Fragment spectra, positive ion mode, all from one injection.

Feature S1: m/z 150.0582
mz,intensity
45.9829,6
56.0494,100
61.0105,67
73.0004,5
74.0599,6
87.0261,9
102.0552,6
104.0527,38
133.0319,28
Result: [M+H]+ of Methionine (C5H11NO2S); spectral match. CSCCC(N)C(=O)O. Eluted at 975 s. CE 50.
Peak formulas, by exact mass: 56.0494 = C3H6N+; 61.0105 = C2H5S+; 102.0552 = C4H8NO2+; 104.0527 = C4H10NS+; 133.0319 = C5H9O2S+

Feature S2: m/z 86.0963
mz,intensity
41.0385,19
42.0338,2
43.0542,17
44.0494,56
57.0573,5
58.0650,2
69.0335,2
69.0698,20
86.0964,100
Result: Ion formula C5H12N+; adduct and structure open. Confidence 1.00. Eluted at 978 s. CE 50.
Peak formulas, by exact mass: 41.0385 = C3H5+; 42.0338 = C2H4N+; 43.0542 = C3H7+; 44.0494 = C2H6N+; 69.0698 = C5H9+; 86.0964 = C5H12N+ (precursor)

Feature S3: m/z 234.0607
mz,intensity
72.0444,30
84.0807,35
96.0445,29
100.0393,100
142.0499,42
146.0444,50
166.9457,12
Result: Likely formula C8H11NO7 ([M+H]+, ion C8H12NO7+). Confidence 0.98. Eluted at 975 s. CE 50.
Peak formulas, by exact mass: 72.0444 = C3H6NO+; 84.0807 = C5H10N+; 96.0445 = C5H6NO+; 100.0393 = C4H6NO2+; 142.0499 = C6H8NO3+; 146.0444 = C5H8NO4+

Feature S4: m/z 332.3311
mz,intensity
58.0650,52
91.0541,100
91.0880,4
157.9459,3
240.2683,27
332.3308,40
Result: Ion formula C23H42N+; adduct and structure open. Confidence 1.00. Eluted at 974 s. CE 50.
Peak formulas, by exact mass: 58.0650 = C3H8N+; 91.0541 = C7H7+; 240.2683 = C16H34N+; 332.3308 = C23H42N+ (precursor)

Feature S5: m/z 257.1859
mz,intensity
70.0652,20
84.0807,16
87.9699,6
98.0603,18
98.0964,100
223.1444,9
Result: Ion formula C13H25N2O3+; adduct and structure open. Confidence 0.97. Eluted at 974 s. CE 50.
Peak formulas, by exact mass: 70.0652 = C4H8N+; 84.0807 = C5H10N+; 98.0603 = C5H8NO+; 98.0964 = C6H12N+; 223.1444 = C12H19N2O2+

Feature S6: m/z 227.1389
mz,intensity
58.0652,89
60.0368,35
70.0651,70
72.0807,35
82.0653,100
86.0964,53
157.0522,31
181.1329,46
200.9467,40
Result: Ion formula C11H19N2O3+; adduct and structure open. Confidence 0.99. Eluted at 976 s. CE 50.
Peak formulas, by exact mass: 58.0652 = C3H8N+; 70.0651 = C4H8N+; 72.0807 = C4H10N+; 82.0653 = C5H8N+; 86.0964 = C5H12N+; 181.1329 = C10H17N2O+

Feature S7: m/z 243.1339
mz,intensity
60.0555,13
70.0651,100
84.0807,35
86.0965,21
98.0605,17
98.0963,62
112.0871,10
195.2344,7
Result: Likely formula C11H18N2O4 ([M+H]+, ion C11H19N2O4+). Confidence 0.93. Eluted at 976 s. CE 50.
Peak formulas, by exact mass: 70.0651 = C4H8N+; 84.0807 = C5H10N+; 86.0965 = C5H12N+; 98.0605 = C5H8NO+; 98.0963 = C6H12N+

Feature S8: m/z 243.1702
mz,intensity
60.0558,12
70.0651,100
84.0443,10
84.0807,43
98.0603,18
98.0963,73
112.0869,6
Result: Ion formula C12H23N2O3+; adduct and structure open. Confidence 0.96. Eluted at 976 s. CE 50.
Peak formulas, by exact mass: 70.0651 = C4H8N+; 84.0443 = C4H6NO+; 84.0807 = C5H10N+; 98.0603 = C5H8NO+; 98.0963 = C6H12N+

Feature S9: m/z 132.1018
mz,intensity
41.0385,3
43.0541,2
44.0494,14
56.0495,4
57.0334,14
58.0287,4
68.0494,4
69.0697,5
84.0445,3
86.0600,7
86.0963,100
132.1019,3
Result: C6H13NO2, [M+H]+: Leucine or an isomer (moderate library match). CC(C)CC(N)C(=O)O The spectrum does not separate it from Norleucine (CCCCC(N)C(=O)O). Eluted at 977 s. CE 50.
Peak formulas, by exact mass: 41.0385 = C3H5+; 43.0541 = C3H7+; 44.0494 = C2H6N+; 69.0697 = C5H9+; 86.0963 = C5H12N+; 132.1019 = C6H14NO2+ (precursor)

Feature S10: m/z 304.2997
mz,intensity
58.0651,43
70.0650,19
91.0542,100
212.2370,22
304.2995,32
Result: Benzododecinium, CCCCCCCCCCCC[N+](C)(C)Cc1ccccc1 or a close isomer (C21H38N, [M]+). Likely class: Benzene and substituted derivatives. Confidence 0.97. Eluted at 978 s. CE 50.
Ranked candidates for C21H38N [M]+: Benzododecinium, CCCCCCCCCCCC[N+](C)(C)Cc1ccccc1, p=0.97; none of these, p=0.03
Peak formulas, by exact mass: 58.0651 = C3H8N+; 70.0650 = C4H8N+; 91.0542 = C7H7+; 212.2370 = C14H30N+; 304.2995 = C21H38N+ (precursor)

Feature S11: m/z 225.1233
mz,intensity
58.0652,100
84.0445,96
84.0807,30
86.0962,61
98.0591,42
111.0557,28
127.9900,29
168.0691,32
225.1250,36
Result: Ion formula C11H17N2O3+; adduct and structure open. Confidence 0.99. Eluted at 977 s. CE 50.
Peak formulas, by exact mass: 58.0652 = C3H8N+; 84.0445 = C4H6NO+; 84.0807 = C5H10N+; 86.0962 = C5H12N+; 98.0591 = C5H8NO+; 111.0557 = C5H7N2O+; 225.1250 = C11H17N2O3+ (precursor)

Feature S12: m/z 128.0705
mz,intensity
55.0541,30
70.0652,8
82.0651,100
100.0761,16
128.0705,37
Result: Ion formula C6H10NO2+; adduct and structure open. Confidence 1.00. Eluted at 976 s. CE 50.
Ranked candidates: O=C(O)C1=NCCCC1 as [M+H]+, p=0.31; Isoguvacine, O=C(O)C1=CCNCC1 as [M+H]+, p=0.07; O=C(O)C1CCC(O)CN1 as [M+H-H2O]+, p=0.04; 4-Methylene-proline, C=C1CNC(C(=O)O)C1 as [M+H]+, p=0.04; none of these, p=0.54
Peak formulas, by exact mass: 55.0541 = C4H7+; 70.0652 = C4H8N+; 82.0651 = C5H8N+; 100.0761 = C5H10NO+; 128.0705 = C6H10NO2+ (precursor)

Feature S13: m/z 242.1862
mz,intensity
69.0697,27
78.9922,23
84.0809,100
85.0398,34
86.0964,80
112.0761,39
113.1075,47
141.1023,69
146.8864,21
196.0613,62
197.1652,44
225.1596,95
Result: Likely formula C12H23N3O2 ([M+H]+, ion C12H24N3O2+). Confidence 0.73. Eluted at 976 s. CE 50.
Ranked candidates for C12H23N3O2 [M+H]+: 3-(4-aminobutyl)-6-(2-methylpropyl)piperazine-2,5-dione, CC(C)CC1NC(=O)C(CCCCN)NC1=O, p=0.34; 3-(4-aminobutyl)-6-[(2S)-butan-2-yl]piperazine-2,5-dione, CCC(C)C1NC(=O)C(CCCCN)NC1=O (in silico), p=0.12; none of these, p=0.54
Peak formulas, by exact mass: 69.0697 = C5H9+; 84.0809 = C5H10N+; 85.0398 = C3H5N2O+; 86.0964 = C5H12N+; 112.0761 = C6H10NO+; 113.1075 = C6H13N2+; 141.1023 = C7H13N2O+; 197.1652 = C11H21N2O+; 225.1596 = C12H21N2O2+

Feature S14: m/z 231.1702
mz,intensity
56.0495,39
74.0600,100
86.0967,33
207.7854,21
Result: Likely formula C11H22N2O3 ([M+H]+, ion C11H23N2O3+). Likely class: Carboxylic acids and derivatives. Confidence 0.95. Eluted at 974 s. CE 50.
Peak formulas, by exact mass: 56.0495 = C3H6N+; 74.0600 = C3H8NO+; 86.0967 = C5H12N+

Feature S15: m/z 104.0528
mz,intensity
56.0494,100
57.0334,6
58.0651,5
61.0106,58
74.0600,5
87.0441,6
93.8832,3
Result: Ion formula C4H10NS+; adduct and structure open. Possibly formed in the source. Confidence 1.00. Eluted at 974 s. CE 50.
Peak formulas, by exact mass: 56.0494 = C3H6N+; 58.0651 = C3H8N+; 61.0106 = C2H5S+

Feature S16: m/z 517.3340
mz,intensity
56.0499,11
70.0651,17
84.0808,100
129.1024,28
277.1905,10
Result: Ion formula C23H45N6O7+; adduct and structure open. Confidence 1.00. Eluted at 974 s. CE 50.
Peak formulas, by exact mass: 56.0499 = C3H6N+; 70.0651 = C4H8N+; 84.0808 = C5H10N+; 129.1024 = C6H13N2O+; 277.1905 = C16H25N2O2+

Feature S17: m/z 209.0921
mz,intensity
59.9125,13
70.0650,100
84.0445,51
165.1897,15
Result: Ion formula C10H13N2O3+; adduct and structure open. Confidence 0.93. Eluted at 977 s. CE 50.
Peak formulas, by exact mass: 70.0650 = C4H8N+; 84.0445 = C4H6NO+

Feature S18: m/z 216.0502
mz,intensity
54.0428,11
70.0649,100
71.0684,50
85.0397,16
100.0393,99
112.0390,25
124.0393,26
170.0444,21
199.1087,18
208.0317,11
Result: Ion formula C8H10NO6+; adduct and structure open. Likely class: Carboxylic acids and derivatives. Confidence 1.00. Eluted at 975 s. CE 50.
Ranked candidates for C8H9NO6 [M+H]+: 2-(2,5-dihydroxypyrrol-1-yl)butanedioic acid, O=C(O)CC(C(=O)O)n1c(O)ccc1O, p=0.45; none of these, p=0.55
Peak formulas, by exact mass: 70.0649 = C4H8N+; 100.0393 = C4H6NO2+; 112.0390 = C5H6NO2+; 124.0393 = C6H6NO2+; 170.0444 = C7H8NO4+

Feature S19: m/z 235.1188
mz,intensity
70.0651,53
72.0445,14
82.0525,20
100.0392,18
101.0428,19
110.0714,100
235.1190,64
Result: Ion formula C11H15N4O2+; adduct and structure open. Likely class: Carboxylic acids and derivatives. Confidence 1.00. Eluted at 975 s. CE 50.
Peak formulas, by exact mass: 70.0651 = C4H8N+; 72.0445 = C3H6NO+; 100.0392 = C4H6NO2+; 110.0714 = C5H8N3+; 235.1190 = C11H15N4O2+ (precursor)

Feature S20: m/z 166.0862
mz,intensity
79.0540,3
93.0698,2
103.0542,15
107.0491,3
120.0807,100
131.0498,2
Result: Phenylalanine, C9H11NO2, [M+H]+, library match (level 2). SMILES NC(Cc1ccccc1)C(=O)O. Eluted at 974 s. CE 50.
Peak formulas, by exact mass: 79.0540 = C6H7+; 93.0698 = C7H9+; 103.0542 = C8H7+; 107.0491 = C7H7O+; 120.0807 = C8H10N+; 131.0498 = C9H7O+

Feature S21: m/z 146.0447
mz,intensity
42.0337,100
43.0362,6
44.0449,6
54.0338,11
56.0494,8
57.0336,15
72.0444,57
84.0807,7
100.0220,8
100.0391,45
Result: Ion formula C5H8NO4+; adduct and structure open. Likely class: Carboxylic acids and derivatives. Confidence 1.00. Eluted at 974 s. CE 50.
Peak formulas, by exact mass: 42.0337 = C2H4N+; 54.0338 = C3H4N+; 56.0494 = C3H6N+; 57.0336 = C3H5O+; 72.0444 = C3H6NO+; 100.0391 = C4H6NO2+

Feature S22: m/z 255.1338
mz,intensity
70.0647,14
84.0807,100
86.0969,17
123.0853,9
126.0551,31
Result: Ion formula C12H19N2O4+; adduct and structure open. Confidence 0.93. Eluted at 977 s. CE 50.
Ranked candidates for C12H18N2O4 [M+H]+: Pyridosine, Cc1cc(=O)c(O)cn1CCCCC(N)C(=O)O, p=0.15; Furosine, NC(CCCCNCC(=O)c1ccco1)C(=O)O, p=0.03; none of these, p=0.82
Peak formulas, by exact mass: 70.0647 = C4H8N+; 84.0807 = C5H10N+; 86.0969 = C5H12N+; 126.0551 = C6H8NO2+

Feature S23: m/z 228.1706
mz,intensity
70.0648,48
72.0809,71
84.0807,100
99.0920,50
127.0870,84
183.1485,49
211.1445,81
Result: Ion formula C11H22N3O2+; adduct and structure open. Confidence 0.97. Eluted at 975 s. CE 50.
Peak formulas, by exact mass: 70.0648 = C4H8N+; 72.0809 = C4H10N+; 84.0807 = C5H10N+; 99.0920 = C5H11N2+; 127.0870 = C6H11N2O+; 183.1485 = C10H19N2O+; 211.1445 = C11H19N2O2+

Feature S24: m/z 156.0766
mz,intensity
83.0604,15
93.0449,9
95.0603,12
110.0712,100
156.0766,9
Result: Ion formula C6H10N3O2+; adduct and structure open. Possibly formed in the source. Confidence 1.00. Eluted at 975 s. CE 50.
Peak formulas, by exact mass: 83.0604 = C4H7N2+; 93.0449 = C5H5N2+; 95.0603 = C5H7N2+; 110.0712 = C5H8N3+; 156.0766 = C6H10N3O2+ (precursor)

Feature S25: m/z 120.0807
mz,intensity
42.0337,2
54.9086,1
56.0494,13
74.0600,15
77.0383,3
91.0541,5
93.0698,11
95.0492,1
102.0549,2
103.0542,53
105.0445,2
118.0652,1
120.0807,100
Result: Ion formula C8H10N+; adduct and structure open. Possibly formed in the source. Confidence 1.00. Eluted at 975 s. CE 50.
Peak formulas, by exact mass: 56.0494 = C3H6N+; 77.0383 = C6H5+; 91.0541 = C7H7+; 93.0698 = C7H9+; 103.0542 = C8H7+; 120.0807 = C8H10N+ (precursor)

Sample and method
Organism: Escherichia coli
Mass spectrometer: Thermo Orbitrap Exploris 240
This injection: time: 4 h; material: culture supernatant; dose: 4x MIC; strain: clinical isolate
Dataset: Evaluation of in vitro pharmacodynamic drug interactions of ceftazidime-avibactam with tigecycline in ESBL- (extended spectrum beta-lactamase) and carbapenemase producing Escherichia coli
